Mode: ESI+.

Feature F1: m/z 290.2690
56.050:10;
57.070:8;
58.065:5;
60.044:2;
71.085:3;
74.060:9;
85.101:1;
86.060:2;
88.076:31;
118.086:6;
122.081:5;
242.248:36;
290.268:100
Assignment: The ion is C16H36NO3+. Class: Organonitrogen compounds. RT 6.2 min.
Peak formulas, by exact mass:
- m/z 56.050 C3H6N+
- m/z 57.070 C4H9+
- m/z 58.065 C3H8N+
- m/z 60.044 C2H6NO+
- m/z 71.085 C5H11+
- m/z 74.060 C3H8NO+
- m/z 86.060 C4H8NO+
- m/z 88.076 C4H10NO+
- m/z 118.086 C5H12NO2+
- m/z 122.081 C4H12NO3+
- m/z 242.248 C15H32NO+ (loss of CH4O2)
- m/z 290.268 C16H36NO3+ (precursor)

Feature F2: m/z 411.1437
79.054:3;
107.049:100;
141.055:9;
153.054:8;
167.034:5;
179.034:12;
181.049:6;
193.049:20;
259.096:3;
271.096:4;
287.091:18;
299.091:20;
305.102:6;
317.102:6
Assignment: Likely formula C23H22O7 ([M+H]+, ion C23H23O7+). Class: Diarylheptanoids. RT 6.0 min.
Peak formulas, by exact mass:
- m/z 107.049 C7H7O+
- m/z 141.055 C7H9O3+
- m/z 153.054 C8H9O3+
- m/z 167.034 C8H7O4+
- m/z 179.034 C9H7O4+
- m/z 181.049 C9H9O4+
- m/z 193.049 C10H9O4+
- m/z 287.091 C16H15O5+
- m/z 299.091 C17H15O5+
- m/z 305.102 C16H17O6+
- m/z 317.102 C17H17O6+ (loss of C6H6O)

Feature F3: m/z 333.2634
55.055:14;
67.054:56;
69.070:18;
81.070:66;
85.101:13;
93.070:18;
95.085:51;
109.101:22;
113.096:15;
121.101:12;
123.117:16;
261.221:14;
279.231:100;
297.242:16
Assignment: Likely formula C18H36O5 ([M+H]+, ion C18H37O5+). Class: Fatty Acyls. RT 5.9 min.
Peak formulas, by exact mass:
- m/z 55.055 C4H7+
- m/z 67.054 C5H7+
- m/z 69.070 C5H9+
- m/z 81.070 C6H9+
- m/z 85.101 C6H13+
- m/z 93.070 C7H9+
- m/z 95.085 C7H11+
- m/z 109.101 C8H13+
- m/z 113.096 C7H13O+
- m/z 121.101 C9H13+
- m/z 123.117 C9H15+
- m/z 261.221 C18H29O+ (loss of H8O4)
- m/z 279.231 C18H31O2+ (loss of 3 H2O)
- m/z 297.242 C18H33O3+ (loss of 2 H2O)
Ranked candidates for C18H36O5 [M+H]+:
- CCCCCC(O)C(O)CC(O)CCCCCCCCC(=O)O (in silico): 0.05
- 9,10,13-trihydroxystearic acid, CCCCCC(O)CCC(O)C(O)CCCCCCCC(=O)O: 0.04
- 9,12,13-trihydroxyoctadecanoic acid, CCCCCC(O)C(O)CCC(O)CCCCCCCC(=O)O (in silico): 0.03
- not listed: 0.88

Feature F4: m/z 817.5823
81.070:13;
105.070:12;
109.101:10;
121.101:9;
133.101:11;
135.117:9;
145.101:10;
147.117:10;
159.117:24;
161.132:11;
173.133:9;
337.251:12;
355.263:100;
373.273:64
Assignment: The ion is C48H81O10+. Class: Steroids and steroid derivatives. RT 5.7 min.
Peak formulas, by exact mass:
- m/z 81.070 C6H9+
- m/z 105.070 C8H9+
- m/z 109.101 C8H13+
- m/z 121.101 C9H13+
- m/z 133.101 C10H13+
- m/z 135.117 C10H15+
- m/z 145.101 C11H13+
- m/z 147.117 C11H15+
- m/z 159.117 C12H15+
- m/z 161.132 C12H17+
- m/z 173.133 C13H17+
- m/z 337.251 C24H33O+
- m/z 355.263 C24H35O2+
- m/z 373.273 C24H37O3+
Ranked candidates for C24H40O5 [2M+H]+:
- Muricholic acid, CC(CCC(=O)O)C1CCC2C3C(O)C(O)C4CC(O)CCC4(C)C3CCC12C: 0.30
- not listed: 0.70

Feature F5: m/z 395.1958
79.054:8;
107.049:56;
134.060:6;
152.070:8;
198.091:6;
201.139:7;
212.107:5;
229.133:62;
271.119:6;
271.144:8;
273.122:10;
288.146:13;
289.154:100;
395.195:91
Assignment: Likely formula C23H26N2O4 ([M+H]+, ion C23H27N2O4+). RT 6.2 min.
Peak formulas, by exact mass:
- m/z 79.054 C6H7+
- m/z 107.049 C7H7O+
- m/z 134.060 C8H8NO+
- m/z 152.070 C8H10NO2+
- m/z 198.091 C13H12NO+
- m/z 201.139 C13H17N2+
- m/z 212.107 C14H14NO+
- m/z 229.133 C14H17N2O+
- m/z 271.144 C16H19N2O2+
- m/z 273.122 C15H17N2O3+
- m/z 288.146 C16H20N2O3+•
- m/z 289.154 C16H21N2O3+
- m/z 395.195 C23H27N2O4+ (precursor)

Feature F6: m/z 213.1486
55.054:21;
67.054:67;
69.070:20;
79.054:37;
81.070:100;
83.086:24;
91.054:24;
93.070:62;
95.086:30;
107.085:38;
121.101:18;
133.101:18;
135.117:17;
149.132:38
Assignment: The ion is C12H21O3+. RT 5.6 min.
Peak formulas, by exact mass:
- m/z 55.054 C4H7+
- m/z 67.054 C5H7+
- m/z 69.070 C5H9+
- m/z 79.054 C6H7+
- m/z 81.070 C6H9+
- m/z 83.086 C6H11+
- m/z 91.054 C7H7+
- m/z 93.070 C7H9+
- m/z 95.086 C7H11+
- m/z 107.085 C8H11+
- m/z 121.101 C9H13+ (loss of C3H8O3)
- m/z 133.101 C10H13+ (loss of C2H8O3)
- m/z 135.117 C10H15+ (loss of C2H6O3)
- m/z 149.132 C11H17+ (loss of CH2O2 + H2O)

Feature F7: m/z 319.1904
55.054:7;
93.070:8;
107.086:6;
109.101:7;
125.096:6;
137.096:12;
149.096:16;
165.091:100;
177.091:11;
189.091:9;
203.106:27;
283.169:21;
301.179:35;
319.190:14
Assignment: The ion is C19H27O4+. RT 6.2 min.
Peak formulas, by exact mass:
- m/z 55.054 C4H7+
- m/z 93.070 C7H9+
- m/z 107.086 C8H11+
- m/z 109.101 C8H13+
- m/z 125.096 C8H13O+
- m/z 137.096 C9H13O+
- m/z 149.096 C10H13O+
- m/z 165.091 C10H13O2+
- m/z 177.091 C11H13O2+
- m/z 189.091 C12H13O2+
- m/z 203.106 C13H15O2+
- m/z 283.169 C19H23O2+ (loss of 2 H2O)
- m/z 301.179 C19H25O3+ (loss of H2O)
- m/z 319.190 C19H27O4+ (precursor)

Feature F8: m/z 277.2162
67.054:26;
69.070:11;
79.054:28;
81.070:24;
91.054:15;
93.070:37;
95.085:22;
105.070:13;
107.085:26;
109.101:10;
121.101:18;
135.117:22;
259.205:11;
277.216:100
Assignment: The ion is C18H29O2+. RT 6.1 min.
Peak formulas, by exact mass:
- m/z 67.054 C5H7+
- m/z 69.070 C5H9+
- m/z 79.054 C6H7+
- m/z 81.070 C6H9+
- m/z 91.054 C7H7+
- m/z 93.070 C7H9+
- m/z 95.085 C7H11+
- m/z 105.070 C8H9+
- m/z 107.085 C8H11+
- m/z 109.101 C8H13+
- m/z 121.101 C9H13+
- m/z 135.117 C10H15+
- m/z 259.205 C18H27O+ (loss of H2O)
- m/z 277.216 C18H29O2+ (precursor)

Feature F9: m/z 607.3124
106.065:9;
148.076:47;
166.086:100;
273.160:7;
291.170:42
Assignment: The ion is C33H43N4O7+. Class: Tetrapyrroles and derivatives. RT 5.7 min.
Peak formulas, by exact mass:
- m/z 106.065 C7H8N+
- m/z 148.076 C9H10NO+
- m/z 166.086 C9H12NO2+
- m/z 273.160 C16H21N2O2+
- m/z 291.170 C16H23N2O3+

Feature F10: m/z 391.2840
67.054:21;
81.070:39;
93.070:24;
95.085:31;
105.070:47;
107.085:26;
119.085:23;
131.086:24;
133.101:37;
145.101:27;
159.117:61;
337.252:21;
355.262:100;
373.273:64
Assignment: Likely formula C24H38O4 ([M+H]+, ion C24H39O4+). Class: Steroids and steroid derivatives. RT 5.8 min.
Peak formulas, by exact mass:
- m/z 67.054 C5H7+
- m/z 81.070 C6H9+
- m/z 93.070 C7H9+
- m/z 95.085 C7H11+
- m/z 105.070 C8H9+
- m/z 107.085 C8H11+
- m/z 119.085 C9H11+
- m/z 131.086 C10H11+
- m/z 133.101 C10H13+
- m/z 145.101 C11H13+
- m/z 159.117 C12H15+
- m/z 337.252 C24H33O+ (loss of 3 H2O)
- m/z 355.262 C24H35O2+ (loss of 2 H2O)
- m/z 373.273 C24H37O3+ (loss of H2O)
Ranked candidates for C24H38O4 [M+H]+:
- CC(CCC(=O)O)C1CCC2C3CC(=O)C4CC(O)CCC4(C)C3CCC12C: 0.09
- 3beta,7beta-Dihydroxychol-5-en-24-oic Acid, CC(CCC(=O)O)C1CCC2C3C(O)C=C4CC(O)CCC4(C)C3CCC12C: 0.05
- not listed: 0.86

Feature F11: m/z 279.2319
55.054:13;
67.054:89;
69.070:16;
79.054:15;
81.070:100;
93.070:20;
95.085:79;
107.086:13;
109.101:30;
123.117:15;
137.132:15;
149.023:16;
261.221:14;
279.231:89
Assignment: The ion is C18H31O2+. Class: Fatty Acyls. RT 5.9 min.
Peak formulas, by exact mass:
- m/z 55.054 C4H7+
- m/z 67.054 C5H7+
- m/z 69.070 C5H9+
- m/z 79.054 C6H7+
- m/z 81.070 C6H9+
- m/z 93.070 C7H9+
- m/z 95.085 C7H11+
- m/z 107.086 C8H11+
- m/z 109.101 C8H13+
- m/z 123.117 C9H15+
- m/z 137.132 C10H17+
- m/z 261.221 C18H29O+ (loss of H2O)
- m/z 279.231 C18H31O2+ (precursor)

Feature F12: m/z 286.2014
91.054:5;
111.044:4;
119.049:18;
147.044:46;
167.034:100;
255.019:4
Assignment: No confident match or formula. RT 6.1 min.

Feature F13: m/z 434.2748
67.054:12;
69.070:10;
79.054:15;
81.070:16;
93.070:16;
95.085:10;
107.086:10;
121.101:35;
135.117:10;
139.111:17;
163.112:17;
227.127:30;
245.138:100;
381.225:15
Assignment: Likely formula C21H36O8 ([M+NH4]+, ion C21H40NO8+). Class: Fatty Acyls. RT 5.9 min.
Peak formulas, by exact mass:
- m/z 67.054 C5H7+
- m/z 69.070 C5H9+
- m/z 79.054 C6H7+
- m/z 81.070 C6H9+
- m/z 93.070 C7H9+
- m/z 95.085 C7H11+
- m/z 107.086 C8H11+
- m/z 121.101 C9H13+
- m/z 135.117 C10H15+
- m/z 139.111 C9H15O+
- m/z 163.112 C11H15O+
- m/z 227.127 C12H19O4+
- m/z 245.138 C12H21O5+

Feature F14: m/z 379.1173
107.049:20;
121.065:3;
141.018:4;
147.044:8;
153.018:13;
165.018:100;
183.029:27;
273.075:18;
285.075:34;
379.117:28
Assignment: Likely formula C22H18O6 ([M+H]+, ion C22H19O6+). Class: Diarylheptanoids. RT 5.8 min.
Peak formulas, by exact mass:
- m/z 107.049 C7H7O+
- m/z 141.018 C6H5O4+
- m/z 147.044 C9H7O2+
- m/z 153.018 C7H5O4+
- m/z 165.018 C8H5O4+
- m/z 183.029 C8H7O5+
- m/z 273.075 C15H13O5+
- m/z 285.075 C16H13O5+ (loss of C6H6O)
- m/z 379.117 C22H19O6+ (precursor)
Ranked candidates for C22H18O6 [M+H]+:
- Phelligrin A, O=C1CC(c2ccc(O)cc2)Oc2cc(O)c(Cc3ccccc3O)c(O)c21: 0.13
- O=C1CC(c2ccc(O)cc2)Oc2c(Cc3ccccc3O)c(O)cc(O)c21 (in silico): 0.04
- not listed: 0.83

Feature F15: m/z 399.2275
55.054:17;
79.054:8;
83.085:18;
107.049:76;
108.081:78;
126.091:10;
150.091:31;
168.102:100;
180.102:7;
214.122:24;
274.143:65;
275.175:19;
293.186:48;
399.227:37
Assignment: Likely formula C23H30N2O4 ([M+H]+, ion C23H31N2O4+). RT 5.8 min.
Peak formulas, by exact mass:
- m/z 55.054 C4H7+
- m/z 79.054 C6H7+
- m/z 83.085 C6H11+
- m/z 107.049 C7H7O+
- m/z 108.081 C7H10N+
- m/z 126.091 C7H12NO+
- m/z 150.091 C9H12NO+
- m/z 168.102 C9H14NO2+
- m/z 180.102 C10H14NO2+
- m/z 214.122 C14H16NO+
- m/z 274.143 C16H20NO3+
- m/z 275.175 C16H23N2O2+
- m/z 293.186 C16H25N2O3+
- m/z 399.227 C23H31N2O4+ (precursor)

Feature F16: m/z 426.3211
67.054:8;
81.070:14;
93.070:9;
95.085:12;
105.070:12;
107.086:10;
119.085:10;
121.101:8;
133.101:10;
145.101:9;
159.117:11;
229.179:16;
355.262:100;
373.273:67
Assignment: [M+NH4]+, C24H40O5, CC(CCC(=O)O)C1CCC2C3C(O)CC4CC(O)CCC4(C)C3CC(O)C12C, cholic acid [level 2]. Belongs to Lipids and lipid-like molecules / Steroids and steroid derivatives. RT 6.0 min.
Peak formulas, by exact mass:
- m/z 67.054 C5H7+
- m/z 81.070 C6H9+
- m/z 93.070 C7H9+
- m/z 95.085 C7H11+
- m/z 105.070 C8H9+
- m/z 107.086 C8H11+
- m/z 119.085 C9H11+
- m/z 121.101 C9H13+
- m/z 133.101 C10H13+
- m/z 145.101 C11H13+
- m/z 159.117 C12H15+
- m/z 355.262 C24H35O2+ (loss of H9NO3)
- m/z 373.273 C24H37O3+ (loss of 2 H2O + NH3)

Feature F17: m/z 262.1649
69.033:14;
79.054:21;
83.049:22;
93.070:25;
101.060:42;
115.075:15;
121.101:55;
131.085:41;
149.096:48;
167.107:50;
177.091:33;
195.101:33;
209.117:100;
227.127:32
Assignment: Likely formula C12H20O5 ([M+NH4]+, ion C12H24NO5+). RT 5.5 min.
Peak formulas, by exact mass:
- m/z 69.033 C4H5O+
- m/z 79.054 C6H7+
- m/z 83.049 C5H7O+
- m/z 93.070 C7H9+
- m/z 101.060 C5H9O2+
- m/z 115.075 C6H11O2+
- m/z 121.101 C9H13+
- m/z 131.085 C10H11+
- m/z 149.096 C10H13O+
- m/z 167.107 C10H15O2+ (loss of C2H9NO3)
- m/z 177.091 C11H13O2+ (loss of CH11NO3)
- m/z 195.101 C11H15O3+ (loss of CH9NO2)
- m/z 209.117 C12H17O3+ (loss of 2 H2O + NH3)
- m/z 227.127 C12H19O4+ (loss of H2O + NH3)

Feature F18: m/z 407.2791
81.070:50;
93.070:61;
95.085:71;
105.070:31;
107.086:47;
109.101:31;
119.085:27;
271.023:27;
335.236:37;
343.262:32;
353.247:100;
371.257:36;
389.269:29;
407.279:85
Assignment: Likely formula C24H38O5 ([M+H]+, ion C24H39O5+). Class: Steroids and steroid derivatives. RT 6.1 min.
Peak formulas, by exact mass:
- m/z 81.070 C6H9+
- m/z 93.070 C7H9+
- m/z 95.085 C7H11+
- m/z 105.070 C8H9+
- m/z 107.086 C8H11+
- m/z 109.101 C8H13+
- m/z 119.085 C9H11+
- m/z 335.236 C24H31O+ (loss of H8O4)
- m/z 343.262 C23H35O2+ (loss of CH2O2 + H2O)
- m/z 353.247 C24H33O2+ (loss of 3 H2O)
- m/z 371.257 C24H35O3+ (loss of 2 H2O)
- m/z 389.269 C24H37O4+ (loss of H2O)
- m/z 407.279 C24H39O5+ (precursor)
Ranked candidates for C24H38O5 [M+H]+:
- CC(CCC(=O)O)C1CCC2C3C(=O)C(O)C4CC(O)CCC4(C)C3CCC12C: 0.14
- 3alpha,12beta-Dihydroxy-11-oxo-5beta-cholan-24-oic Acid, CC(CCC(=O)O)C1CCC2C3CCC4CC(O)CCC4(C)C3C(=O)C(O)C12C: 0.06
- 7-Ketodeoxycholic acid, CC(CCC(=O)O)C1CCC2C3C(=O)CC4CC(O)CCC4(C)C3CC(O)C12C: 0.04
- CC(CCC(=O)O)C1CCC2C3CCC4CC(O)CCC4(C)C3CC(=O)OC12C: 0.04
- not listed: 0.72

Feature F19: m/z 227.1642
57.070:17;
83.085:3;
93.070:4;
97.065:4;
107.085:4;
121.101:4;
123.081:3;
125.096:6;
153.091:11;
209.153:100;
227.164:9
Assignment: Likely formula C13H22O3 ([M+H]+, ion C13H23O3+). RT 5.6 min.
Peak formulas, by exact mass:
- m/z 57.070 C4H9+
- m/z 97.065 C6H9O+
- m/z 121.101 C9H13+
- m/z 125.096 C8H13O+
- m/z 153.091 C9H13O2+ (loss of C4H10O)
- m/z 209.153 C13H21O2+ (loss of H2O)
- m/z 227.164 C13H23O3+ (precursor)

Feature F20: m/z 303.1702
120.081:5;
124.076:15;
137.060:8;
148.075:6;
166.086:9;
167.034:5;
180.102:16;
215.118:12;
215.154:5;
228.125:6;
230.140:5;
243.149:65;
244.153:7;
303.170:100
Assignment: The ion is C17H23N2O3+. RT 5.7 min.
Peak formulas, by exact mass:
- m/z 120.081 C8H10N+
- m/z 124.076 C7H10NO+
- m/z 137.060 C8H9O2+
- m/z 148.075 C9H10NO+
- m/z 166.086 C9H12NO2+
- m/z 180.102 C10H14NO2+
- m/z 215.118 C13H15N2O+ (loss of C4H8O2)
- m/z 215.154 C14H19N2+ (loss of C3H4O3)
- m/z 243.149 C15H19N2O+ (loss of C2H4O2)
- m/z 303.170 C17H23N2O3+ (precursor)

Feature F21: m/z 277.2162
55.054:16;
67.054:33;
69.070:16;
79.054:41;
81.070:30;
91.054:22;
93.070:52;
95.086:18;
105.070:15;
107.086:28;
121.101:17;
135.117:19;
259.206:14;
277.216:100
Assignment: The ion is C18H29O2+. RT 5.7 min.
Peak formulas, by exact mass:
- m/z 55.054 C4H7+
- m/z 67.054 C5H7+
- m/z 69.070 C5H9+
- m/z 79.054 C6H7+
- m/z 81.070 C6H9+
- m/z 91.054 C7H7+
- m/z 93.070 C7H9+
- m/z 95.086 C7H11+
- m/z 105.070 C8H9+
- m/z 107.086 C8H11+
- m/z 121.101 C9H13+
- m/z 135.117 C10H15+
- m/z 259.206 C18H27O+ (loss of H2O)
- m/z 277.216 C18H29O2+ (precursor)

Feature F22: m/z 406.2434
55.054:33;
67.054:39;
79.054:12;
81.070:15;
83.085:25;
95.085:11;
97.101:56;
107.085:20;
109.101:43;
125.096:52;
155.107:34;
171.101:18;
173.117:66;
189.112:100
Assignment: Likely formula C19H32O8 ([M+NH4]+, ion C19H36NO8+). Class: Fatty Acyls. RT 5.8 min.
Peak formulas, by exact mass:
- m/z 55.054 C4H7+
- m/z 67.054 C5H7+
- m/z 79.054 C6H7+
- m/z 81.070 C6H9+
- m/z 83.085 C6H11+
- m/z 95.085 C7H11+
- m/z 97.101 C7H13+
- m/z 107.085 C8H11+
- m/z 109.101 C8H13+
- m/z 125.096 C8H13O+
- m/z 155.107 C9H15O2+
- m/z 171.101 C9H15O3+
- m/z 173.117 C9H17O3+
- m/z 189.112 C9H17O4+
Ranked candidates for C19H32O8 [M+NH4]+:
- 9-(8-carboxyoctanoyloxymethoxy)-9-oxononanoic acid, O=C(O)CCCCCCCC(=O)OCOC(=O)CCCCCCCC(=O)O: 0.20
- O=C(O)CCCCCCCC(=O)OC(CCCCCCCC(=O)O)C(=O)O (in silico): 0.03
- not listed: 0.77

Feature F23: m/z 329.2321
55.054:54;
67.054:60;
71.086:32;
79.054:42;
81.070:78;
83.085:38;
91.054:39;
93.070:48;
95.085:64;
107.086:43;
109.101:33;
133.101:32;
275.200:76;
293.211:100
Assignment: The ion is C18H33O5+. RT 5.6 min.
Peak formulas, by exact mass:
- m/z 55.054 C4H7+
- m/z 67.054 C5H7+
- m/z 71.086 C5H11+
- m/z 79.054 C6H7+
- m/z 81.070 C6H9+
- m/z 83.085 C6H11+
- m/z 91.054 C7H7+
- m/z 93.070 C7H9+
- m/z 95.085 C7H11+
- m/z 107.086 C8H11+
- m/z 109.101 C8H13+
- m/z 133.101 C10H13+
- m/z 275.200 C18H27O2+ (loss of 3 H2O)
- m/z 293.211 C18H29O3+ (loss of 2 H2O)

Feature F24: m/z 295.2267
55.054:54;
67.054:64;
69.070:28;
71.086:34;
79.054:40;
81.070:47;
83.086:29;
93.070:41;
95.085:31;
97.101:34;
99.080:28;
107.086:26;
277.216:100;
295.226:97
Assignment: The ion is C18H31O3+. RT 6.0 min.
Peak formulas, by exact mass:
- m/z 55.054 C4H7+
- m/z 67.054 C5H7+
- m/z 69.070 C5H9+
- m/z 71.086 C5H11+
- m/z 79.054 C6H7+
- m/z 81.070 C6H9+
- m/z 83.086 C6H11+
- m/z 93.070 C7H9+
- m/z 95.085 C7H11+
- m/z 97.101 C7H13+
- m/z 99.080 C6H11O+
- m/z 107.086 C8H11+
- m/z 277.216 C18H29O2+ (loss of H2O)
- m/z 295.226 C18H31O3+ (precursor)

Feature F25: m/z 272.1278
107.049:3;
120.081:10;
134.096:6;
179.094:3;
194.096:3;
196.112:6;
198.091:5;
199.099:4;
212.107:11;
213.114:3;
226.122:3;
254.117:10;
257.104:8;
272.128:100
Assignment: The ion is C16H18NO3+. RT 5.6 min.
Peak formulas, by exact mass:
- m/z 107.049 C7H7O+
- m/z 120.081 C8H10N+
- m/z 134.096 C9H12N+
- m/z 179.094 C10H13NO2+•
- m/z 194.096 C14H12N+ (loss of C2H6O3)
- m/z 196.112 C14H14N+ (loss of C2H4O3)
- m/z 198.091 C13H12NO+ (loss of C3H6O2)
- m/z 199.099 C13H13NO+•
- m/z 212.107 C14H14NO+ (loss of C2H4O2)
- m/z 213.114 C14H15NO+•
- m/z 226.122 C15H16NO+ (loss of CH2O2)
- m/z 254.117 C16H16NO2+ (loss of H2O)
- m/z 257.104 C15H15NO3+•
- m/z 272.128 C16H18NO3+ (precursor)

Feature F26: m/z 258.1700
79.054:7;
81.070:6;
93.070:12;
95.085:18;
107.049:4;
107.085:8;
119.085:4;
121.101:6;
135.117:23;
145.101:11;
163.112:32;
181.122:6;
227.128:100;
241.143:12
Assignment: The ion is C13H24NO4+. RT 6.1 min.
Peak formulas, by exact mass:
- m/z 79.054 C6H7+
- m/z 81.070 C6H9+
- m/z 93.070 C7H9+
- m/z 95.085 C7H11+
- m/z 107.049 C7H7O+
- m/z 107.085 C8H11+
- m/z 121.101 C9H13+
- m/z 135.117 C10H15+
- m/z 145.101 C11H13+
- m/z 163.112 C11H15O+ (loss of C2H9NO3)
- m/z 181.122 C11H17O2+ (loss of C2H7NO2)
- m/z 227.128 C12H19O4+ (loss of CH5N)
- m/z 241.143 C13H21O4+ (loss of NH3)

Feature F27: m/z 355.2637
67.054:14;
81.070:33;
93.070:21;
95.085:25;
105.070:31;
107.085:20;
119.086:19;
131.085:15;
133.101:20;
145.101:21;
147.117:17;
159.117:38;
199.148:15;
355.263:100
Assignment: The ion is C24H35O2+. Class: Steroids and steroid derivatives. RT 5.7 min.
Peak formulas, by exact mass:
- m/z 67.054 C5H7+
- m/z 81.070 C6H9+
- m/z 93.070 C7H9+
- m/z 95.085 C7H11+
- m/z 105.070 C8H9+
- m/z 107.085 C8H11+
- m/z 119.086 C9H11+
- m/z 131.085 C10H11+
- m/z 133.101 C10H13+
- m/z 145.101 C11H13+
- m/z 147.117 C11H15+
- m/z 159.117 C12H15+
- m/z 199.148 C15H19+
- m/z 355.263 C24H35O2+ (precursor)

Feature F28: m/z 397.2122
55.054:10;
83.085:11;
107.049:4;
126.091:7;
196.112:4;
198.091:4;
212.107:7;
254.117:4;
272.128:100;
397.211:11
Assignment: The ion is C23H29N2O4+. RT 5.8 min.
Peak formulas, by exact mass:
- m/z 55.054 C4H7+
- m/z 83.085 C6H11+
- m/z 126.091 C7H12NO+
- m/z 196.112 C14H14N+
- m/z 198.091 C13H12NO+
- m/z 212.107 C14H14NO+
- m/z 272.128 C16H18NO3+
- m/z 397.211 C23H29N2O4+ (precursor)

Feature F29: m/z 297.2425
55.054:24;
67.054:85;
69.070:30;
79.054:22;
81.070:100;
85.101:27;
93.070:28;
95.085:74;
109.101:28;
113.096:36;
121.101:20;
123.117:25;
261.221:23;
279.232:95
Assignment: The ion is C18H33O3+. RT 5.8 min.
Peak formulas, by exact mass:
- m/z 55.054 C4H7+
- m/z 67.054 C5H7+
- m/z 69.070 C5H9+
- m/z 79.054 C6H7+
- m/z 81.070 C6H9+
- m/z 85.101 C6H13+
- m/z 93.070 C7H9+
- m/z 95.085 C7H11+
- m/z 109.101 C8H13+
- m/z 113.096 C7H13O+
- m/z 121.101 C9H13+
- m/z 123.117 C9H15+
- m/z 261.221 C18H29O+ (loss of 2 H2O)
- m/z 279.232 C18H31O2+ (loss of H2O)

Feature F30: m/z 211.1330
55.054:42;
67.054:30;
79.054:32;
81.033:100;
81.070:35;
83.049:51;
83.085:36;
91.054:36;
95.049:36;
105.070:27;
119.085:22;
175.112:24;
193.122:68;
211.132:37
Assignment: The ion is C12H19O3+. RT 5.9 min.
Peak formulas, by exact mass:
- m/z 55.054 C4H7+
- m/z 67.054 C5H7+
- m/z 79.054 C6H7+
- m/z 81.033 C5H5O+
- m/z 81.070 C6H9+
- m/z 83.049 C5H7O+
- m/z 83.085 C6H11+
- m/z 91.054 C7H7+
- m/z 95.049 C6H7O+
- m/z 105.070 C8H9+
- m/z 119.085 C9H11+ (loss of C3H8O3)
- m/z 175.112 C12H15O+ (loss of 2 H2O)
- m/z 193.122 C12H17O2+ (loss of H2O)
- m/z 211.132 C12H19O3+ (precursor)

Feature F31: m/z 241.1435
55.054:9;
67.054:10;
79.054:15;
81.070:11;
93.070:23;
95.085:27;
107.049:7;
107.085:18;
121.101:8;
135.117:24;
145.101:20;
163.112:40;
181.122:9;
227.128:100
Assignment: Likely formula C13H20O4 ([M+H]+, ion C13H21O4+). RT 6.2 min.
Peak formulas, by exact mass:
- m/z 55.054 C4H7+
- m/z 67.054 C5H7+
- m/z 79.054 C6H7+
- m/z 81.070 C6H9+
- m/z 93.070 C7H9+
- m/z 95.085 C7H11+
- m/z 107.049 C7H7O+
- m/z 107.085 C8H11+
- m/z 121.101 C9H13+
- m/z 135.117 C10H15+
- m/z 145.101 C11H13+ (loss of C2H8O4)
- m/z 163.112 C11H15O+ (loss of C2H6O3)
- m/z 181.122 C11H17O2+ (loss of C2H4O2)
- m/z 227.128 C12H19O4+ (loss of CH2)

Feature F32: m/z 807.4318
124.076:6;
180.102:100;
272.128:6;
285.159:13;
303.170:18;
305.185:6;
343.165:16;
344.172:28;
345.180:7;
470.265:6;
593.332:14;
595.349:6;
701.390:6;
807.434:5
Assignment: Unassigned. RT 5.9 min.

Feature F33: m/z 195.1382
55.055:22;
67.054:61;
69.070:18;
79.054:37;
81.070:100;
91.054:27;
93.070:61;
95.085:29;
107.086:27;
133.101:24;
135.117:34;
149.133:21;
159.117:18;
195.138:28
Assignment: The ion is C12H19O2+. RT 5.7 min.
Peak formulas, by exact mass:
- m/z 55.055 C4H7+
- m/z 67.054 C5H7+
- m/z 69.070 C5H9+
- m/z 79.054 C6H7+
- m/z 81.070 C6H9+
- m/z 91.054 C7H7+
- m/z 93.070 C7H9+
- m/z 95.085 C7H11+
- m/z 107.086 C8H11+ (loss of C4H8O2)
- m/z 133.101 C10H13+ (loss of C2H6O2)
- m/z 135.117 C10H15+ (loss of C2H4O2)
- m/z 149.133 C11H17+ (loss of CH2O2)
- m/z 159.117 C12H15+ (loss of 2 H2O)
- m/z 195.138 C12H19O2+ (precursor)

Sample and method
Organism or sample type: Mus musculus
Acquired on: Q Exactive
Data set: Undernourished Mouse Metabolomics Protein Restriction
